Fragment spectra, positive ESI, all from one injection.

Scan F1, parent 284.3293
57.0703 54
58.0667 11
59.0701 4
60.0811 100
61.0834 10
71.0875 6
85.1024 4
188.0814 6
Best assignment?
C19H42N+; most likely C19H42N as [M]+. No structure assigned. Likely class: Organonitrogen compounds. (p = 0.99). Eluted at 175 s.
Ranked candidates for C19H42N [M]+: cetrimonium, CCCCCCCCCCCCCCCC[N+](C)(C)C 0.17; not listed 0.83
Annotated peaks: 60.0811: C3H10N+; 57.0703: C4H9+

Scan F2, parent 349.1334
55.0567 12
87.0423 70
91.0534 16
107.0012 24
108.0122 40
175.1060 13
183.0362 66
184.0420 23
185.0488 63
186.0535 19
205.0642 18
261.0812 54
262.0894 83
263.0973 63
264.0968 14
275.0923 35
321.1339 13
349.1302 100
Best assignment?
Ion formula C22H22O2P+; adduct and structure open. Likely class: Benzene and substituted derivatives. (p = 0.95). Eluted at 116 s.

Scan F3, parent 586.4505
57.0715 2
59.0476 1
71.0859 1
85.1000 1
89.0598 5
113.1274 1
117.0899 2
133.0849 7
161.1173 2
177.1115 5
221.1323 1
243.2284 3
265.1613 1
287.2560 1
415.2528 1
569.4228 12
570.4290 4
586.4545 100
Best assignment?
C29H64NO10+; most likely C29H60O10 as [M+NH4]+. No structure assigned. Likely class: Organooxygen compounds. (p = 0.93). Eluted at 147 s.
Ranked candidates for C29H60O10 [M+NH4]+: CCCCCCCCCCCOCCOCCOCCOCCOCCOCCOCCOCCOCCO 0.49; not listed 0.51
Annotated peaks: 586.4545: precursor; 569.4228: C29H61O10+ (NH3 lost); 415.2528: C18H39O10+ (C11H25N lost); 287.2560: C17H35O3+; 265.1613: C12H25O6+; 221.1323: C17H17+; 177.1115: C8H17O4+; 161.1173: C8H17O3+; 133.0849: C6H13O3+; 117.0899: C6H13O2+; 89.0598: C4H9O2+; 85.1000: C6H13+; 71.0859: C5H11+; 59.0476: C3H7O+

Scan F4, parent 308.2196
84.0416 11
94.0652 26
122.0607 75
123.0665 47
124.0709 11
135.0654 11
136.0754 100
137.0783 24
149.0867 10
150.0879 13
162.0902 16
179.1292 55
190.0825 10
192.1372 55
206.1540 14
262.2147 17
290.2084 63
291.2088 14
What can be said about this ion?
C18H30NO3+; most likely C18H29NO3 as [M+H]+. No structure assigned. Likely class: Pyridines and derivatives. (p = 0.94). Eluted at 95 s.
Ranked candidates for C18H29NO3 [M+H]+: 1-hydroxy-12-(5-hydroxy-6-methylpyridin-2-yl)dodecan-6-one, Cc1nc(CCCCCCC(=O)CCCCCO)ccc1O 0.25; Cc1ccc(O)c(CCCCCCCCCCCC(=O)O)n1 (in silico) 0.05; not listed 0.70
Annotated peaks: 290.2084: C18H28NO2+ (H2O lost); 262.2147: C17H28NO+ (CH2O2 lost); 206.1540: C13H20NO+ (C5H10O2 lost); 192.1372: C12H18NO+ (C6H12O2 lost); 162.0902: C10H12NO+ (C8H18O2 lost); 136.0754: C8H10NO+ (C10H20O2 lost); 122.0607: C7H8NO+ (C11H22O2 lost); 94.0652: C6H8N+

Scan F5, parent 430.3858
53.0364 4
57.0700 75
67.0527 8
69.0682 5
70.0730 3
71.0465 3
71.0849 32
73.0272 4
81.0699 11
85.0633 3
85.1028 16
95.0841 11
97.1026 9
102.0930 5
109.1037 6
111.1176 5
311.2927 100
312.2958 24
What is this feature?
Ion formula C25H52NO4+; adduct and structure open. (p = 0.93). Eluted at 184 s.
Ranked candidates for C25H52NO4 [M]+: bis(2-hydroxyethyl)-methyl-(2-octadecanoyloxyethyl)azanium, CCCCCCCCCCCCCCCCCC(=O)OCC[N+](C)(CCO)CCO 0.36; not listed 0.64
Annotated peaks: 311.2927: C20H39O2+ (C5H13NO2 lost); 111.1176: C8H15+; 95.0841: C7H11+; 81.0699: C6H9+; 73.0272: C3H5O2+; 71.0849: C5H11+; 69.0682: C5H9+; 67.0527: C5H7+; 57.0700: C4H9+

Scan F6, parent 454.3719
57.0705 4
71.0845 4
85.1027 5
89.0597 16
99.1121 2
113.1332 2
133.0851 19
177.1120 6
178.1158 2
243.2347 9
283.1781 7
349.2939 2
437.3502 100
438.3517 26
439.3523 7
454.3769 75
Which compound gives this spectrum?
C23H52NO7+; most likely C23H48O7 as [M+NH4]+. No structure assigned. Likely class: Organooxygen compounds. (p = 0.97). Eluted at 150 s.
Ranked candidates for C23H48O7 [M+NH4]+: CCCCCCCCCCCOCCOCCOCCOCCOCCOCCO 0.39; CCC(C)CCCCCCCOCCOCCOCCOCCOCCOCCO (in silico) 0.04; not listed 0.57
Annotated peaks: 454.3769: precursor; 437.3502: C23H49O7+ (NH3 lost); 177.1120: C8H17O4+; 133.0851: C6H13O3+; 89.0597: C4H9O2+; 71.0845: C5H11+

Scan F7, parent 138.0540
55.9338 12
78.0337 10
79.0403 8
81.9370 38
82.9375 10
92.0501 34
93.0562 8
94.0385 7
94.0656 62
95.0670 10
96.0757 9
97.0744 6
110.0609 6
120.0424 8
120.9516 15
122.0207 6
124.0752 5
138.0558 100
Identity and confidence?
Ion formula C7H8NO2+; adduct and structure open. Likely class: Pyridines and derivatives. (p = 1.00). Eluted at 42 s.
Annotated peaks: 138.0558: precursor; 120.0424: C7H6NO+ (H2O lost); 110.0609: C6H8NO+ (CO lost); 94.0656: C6H8N+ (CO2 lost); 92.0501: C6H6N+ (CH2O2 lost); 78.0337: C5H4N+ (C2H4O2 lost)

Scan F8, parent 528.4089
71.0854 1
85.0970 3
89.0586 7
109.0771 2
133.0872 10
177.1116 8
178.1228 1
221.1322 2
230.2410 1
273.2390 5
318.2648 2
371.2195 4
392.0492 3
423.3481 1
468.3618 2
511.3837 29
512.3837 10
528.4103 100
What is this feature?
Ion formula C26H58NO9+; adduct and structure open. Likely class: Organooxygen compounds. (p = 1.00). Eluted at 142 s.
Annotated peaks: 528.4103: precursor; 511.3837: C26H55O9+ (NH3 lost); 273.2390: C16H33O3+; 221.1322: C17H17+; 178.1228: C11H16NO+; 177.1116: C8H17O4+; 89.0586: C4H9O2+; 71.0854: C5H11+

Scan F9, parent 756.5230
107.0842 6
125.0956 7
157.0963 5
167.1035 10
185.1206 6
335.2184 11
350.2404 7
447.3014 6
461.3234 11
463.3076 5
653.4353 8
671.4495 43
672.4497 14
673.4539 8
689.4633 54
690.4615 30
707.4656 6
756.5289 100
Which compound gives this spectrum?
Ion formula C41H74NO11+; adduct and structure open. (p = 0.98). Eluted at 186 s.
Annotated peaks: 756.5289: precursor; 707.4656: C40H67O10+ (CH7NO lost); 690.4615: C39H64NO9+ (C2H10O2 lost); 689.4633: C40H65O9+ (CH9NO2 lost); 672.4497: C39H62NO8+ (C2H12O3 lost); 671.4495: C40H63O8+ (CH11NO3 lost); 653.4353: C40H61O7+ (CH13NO4 lost); 463.3076: C27H43O6+; 461.3234: C28H45O5+; 335.2184: C20H31O4+; 125.0956: C8H13O+; 107.0842: C8H11+

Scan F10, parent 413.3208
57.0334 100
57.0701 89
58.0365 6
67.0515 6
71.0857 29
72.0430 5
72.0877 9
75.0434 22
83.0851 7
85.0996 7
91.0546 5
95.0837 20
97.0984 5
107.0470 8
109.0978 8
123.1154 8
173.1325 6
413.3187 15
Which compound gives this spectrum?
Ion formula C24H45O5+; adduct and structure open. (p = 0.97). Eluted at 172 s.
Annotated peaks: 173.1325: C13H17+; 123.1154: C9H15+; 95.0837: C7H11+; 91.0546: C7H7+; 85.0996: C6H13+; 83.0851: C6H11+; 75.0434: C3H7O2+; 71.0857: C5H11+; 57.0701: C4H9+; 57.0334: C3H5O+

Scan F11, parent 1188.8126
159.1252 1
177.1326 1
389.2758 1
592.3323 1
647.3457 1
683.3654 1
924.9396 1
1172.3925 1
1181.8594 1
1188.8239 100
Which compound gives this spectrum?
Unknown. Eluted at 211 s.

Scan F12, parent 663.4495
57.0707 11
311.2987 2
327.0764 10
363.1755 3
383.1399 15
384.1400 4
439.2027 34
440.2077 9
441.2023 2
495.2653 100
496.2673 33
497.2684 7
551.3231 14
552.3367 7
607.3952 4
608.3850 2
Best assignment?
[M+H]+ of C42H63O4P. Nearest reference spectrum Tris(2,4-di-tert-butylphenyl)phosphate, c1c(C(C)(C)C)ccc(OP(=O)(Oc2ccc(C(C)(C)C)cc2C(C)(C)C)Oc2ccc(C(C)(C)C)cc2C(C)(C)C)c1C(C)(C)C; the fit is partial, so an isomer is as likely. Compound class: Organic acids and derivatives / Organic phosphoric acids and derivatives. Eluted at 228 s.
Annotated peaks: 607.3952: C38H56O4P+ (C4H8 lost); 495.2653: C30H40O4P+ (C12H24 lost); 439.2027: C26H32O4P+; 383.1399: C22H24O4P+

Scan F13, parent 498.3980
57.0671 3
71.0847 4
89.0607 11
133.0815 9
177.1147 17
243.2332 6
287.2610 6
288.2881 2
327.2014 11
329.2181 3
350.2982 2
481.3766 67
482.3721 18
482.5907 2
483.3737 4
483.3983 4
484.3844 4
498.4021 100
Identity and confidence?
Ion formula C25H56NO8+; adduct and structure open. (p = 0.90). Eluted at 150 s.
Annotated peaks: 498.4021: precursor; 482.3721: C24H52NO8+ (CH4 lost); 481.3766: C25H53O8+ (NH3 lost); 327.2014: C14H31O8+ (C11H25N lost); 243.2332: C15H31O2+; 89.0607: C4H9O2+; 71.0847: C5H11+

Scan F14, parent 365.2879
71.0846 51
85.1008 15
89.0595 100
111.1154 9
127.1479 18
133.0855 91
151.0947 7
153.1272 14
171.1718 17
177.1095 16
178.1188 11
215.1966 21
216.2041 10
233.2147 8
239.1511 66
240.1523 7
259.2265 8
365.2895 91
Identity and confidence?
C19H41O6+; most likely C19H40O6 as [M+H]+. No structure assigned. Likely class: Organooxygen compounds. (p = 0.96). Eluted at 136 s.
Ranked candidates for C19H40O6 [M+H]+: 3,6,9,12,15-Pentaoxatetracosan-1-ol, CCCCCCCCCOCCOCCOCCOCCOCCO 0.48; CC(C)CCCCCCOCCOCCOCCOCCOCCO 0.06; CCCCCC(C)CCOCCOCCOCCOCCOCCO 0.04; CCCCCCC(C)COCCOCCOCCOCCOCCO 0.04; not listed 0.38
Annotated peaks: 365.2895: precursor; 259.2265: C15H31O3+ (C4H10O3 lost); 153.1272: C10H17O+; 151.0947: C6H15O4+; 133.0855: C6H13O3+; 127.1479: C9H19+; 111.1154: C8H15+; 89.0595: C4H9O2+; 85.1008: C6H13+; 71.0846: C5H11+

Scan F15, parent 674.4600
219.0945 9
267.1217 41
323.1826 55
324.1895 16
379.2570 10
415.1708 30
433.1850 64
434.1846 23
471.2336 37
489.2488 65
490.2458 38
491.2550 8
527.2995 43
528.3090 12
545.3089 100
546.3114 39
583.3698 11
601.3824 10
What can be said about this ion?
Ion formula C39H64NO8+; adduct and structure open. Likely class: Benzene and substituted derivatives. (p = 0.94). Eluted at 169 s.
Annotated peaks: 545.3089: C31H45O8+ (C8H19N lost); 490.2458: C26H36NO8+ (C13H28 lost); 489.2488: C27H37O8+ (C12H27N lost); 433.1850: C23H29O8+; 323.1826: C18H27O5+; 267.1217: C14H19O5+

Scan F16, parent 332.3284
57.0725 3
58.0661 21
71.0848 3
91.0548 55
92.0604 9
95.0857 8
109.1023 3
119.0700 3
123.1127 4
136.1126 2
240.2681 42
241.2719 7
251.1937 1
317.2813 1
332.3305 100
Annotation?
[M]+ of C23H42N: Benzyl-dimethyl-tetradecylammonium, CCCCCCCCCCCCCC[N+](C)(C)Cc1ccccc1, or an isomer much like it. Likely class: Benzene and substituted derivatives. (p = 0.95). Eluted at 175 s.
Ranked candidates for C23H42N [M]+: Benzyl-dimethyl-tetradecylammonium, CCCCCCCCCCCCCC[N+](C)(C)Cc1ccccc1 0.95; not listed 0.05
Annotated peaks: 332.3305: precursor; 240.2681: C16H34N+ (C7H8 lost); 109.1023: C8H13+; 95.0857: C7H11+; 91.0548: C7H7+; 71.0848: C5H11+; 58.0661: C3H8N+

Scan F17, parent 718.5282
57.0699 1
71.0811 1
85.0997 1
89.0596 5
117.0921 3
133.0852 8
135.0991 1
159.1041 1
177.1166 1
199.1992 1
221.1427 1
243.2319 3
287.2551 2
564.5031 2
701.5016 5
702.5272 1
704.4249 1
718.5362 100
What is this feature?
C35H76NO13+; most likely C35H72O13 as [M+NH4]+. No structure assigned. Likely class: Organooxygen compounds. (p = 0.94). Eluted at 146 s.
Ranked candidates for C35H72O13 [M+NH4]+: CCCCCCCCCCCOCCOCCOCCOCCOCCOCCOCCOCCOCCOCCOCCOCCO 0.43; not listed 0.57
Annotated peaks: 718.5362: precursor; 701.5016: C35H73O13+ (NH3 lost); 287.2551: C17H35O3+; 243.2319: C15H31O2+; 133.0852: C6H13O3+; 117.0921: C6H13O2+; 89.0596: C4H9O2+; 85.0997: C6H13+; 57.0699: C4H9+

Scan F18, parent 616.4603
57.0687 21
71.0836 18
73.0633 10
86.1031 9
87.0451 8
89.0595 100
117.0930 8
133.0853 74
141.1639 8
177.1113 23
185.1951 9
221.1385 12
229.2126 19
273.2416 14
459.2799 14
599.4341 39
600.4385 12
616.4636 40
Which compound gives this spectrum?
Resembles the [M+NH4]+ spectrum of Polidocanol (CCCCCCCCCCCCOCCOCCOCCOCCOCCOCCOCCOCCOCCO, m/z 600.4681); the precursor differs by +O. (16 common, 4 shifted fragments) Likely C30H62O11, observed as [M+NH4]+. The formula is firmer than the structure. Eluted at 140 s.
Annotated peaks: 616.4636: precursor; 599.4341: C30H63O11+ (NH3 lost); 273.2416: C16H33O3+; 221.1385: C10H21O5+; 177.1113: C8H17O4+; 133.0853: C6H13O3+; 89.0595: C4H9O2+; 87.0451: C4H7O2+; 73.0633: C4H9O+; 71.0836: C5H11+; 57.0687: C4H9+

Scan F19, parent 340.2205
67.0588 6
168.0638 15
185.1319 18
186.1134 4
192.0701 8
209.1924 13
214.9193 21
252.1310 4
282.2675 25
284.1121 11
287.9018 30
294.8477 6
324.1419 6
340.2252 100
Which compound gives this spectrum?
Unassigned. Eluted at 74 s.

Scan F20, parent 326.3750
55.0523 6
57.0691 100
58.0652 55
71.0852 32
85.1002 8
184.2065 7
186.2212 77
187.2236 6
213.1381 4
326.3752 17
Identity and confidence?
[M]+ of C22H48N: Didecyl-dimethylammonium, CCCCCCCCCC[N+](C)(C)CCCCCCCCCC, or an isomer much like it. Likely class: Organonitrogen compounds. (p = 0.97). Eluted at 195 s.
Ranked candidates for C22H48N [M]+: Didecyl-dimethylammonium, CCCCCCCCCC[N+](C)(C)CCCCCCCCCC 0.97; not listed 0.03
Annotated peaks: 326.3752: precursor; 186.2212: C12H28N+ (C10H20 lost); 184.2065: C12H26N+ (C10H22 lost); 85.1002: C6H13+; 71.0852: C5H11+; 58.0652: C3H8N+; 57.0691: C4H9+

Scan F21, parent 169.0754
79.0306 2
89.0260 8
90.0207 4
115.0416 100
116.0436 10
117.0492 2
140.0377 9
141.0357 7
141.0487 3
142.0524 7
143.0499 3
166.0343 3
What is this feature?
C11H9N2+; most likely C11H8N2 as [M+H]+. No structure assigned. (p = 0.96). Eluted at 65 s.
Ranked candidates for C11H8N2 [M+H]+: Norharman, c1ccc2c(c1)[nH]c1cnccc12 0.37; 5-Carboline, c1ccc2c(c1)[nH]c1ccncc12 0.05; Carboline, c1ccc2c(c1)[nH]c1ncccc12 0.04; N#CC1C2=CC=NC2=CC2=CCC21 0.03; not listed 0.51

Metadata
Sample origin: Antarctic bacteria
Instrument: Agilent QTOF
Medium: ISP4
Treatment: sodium nitroprusside (SNP)
Project: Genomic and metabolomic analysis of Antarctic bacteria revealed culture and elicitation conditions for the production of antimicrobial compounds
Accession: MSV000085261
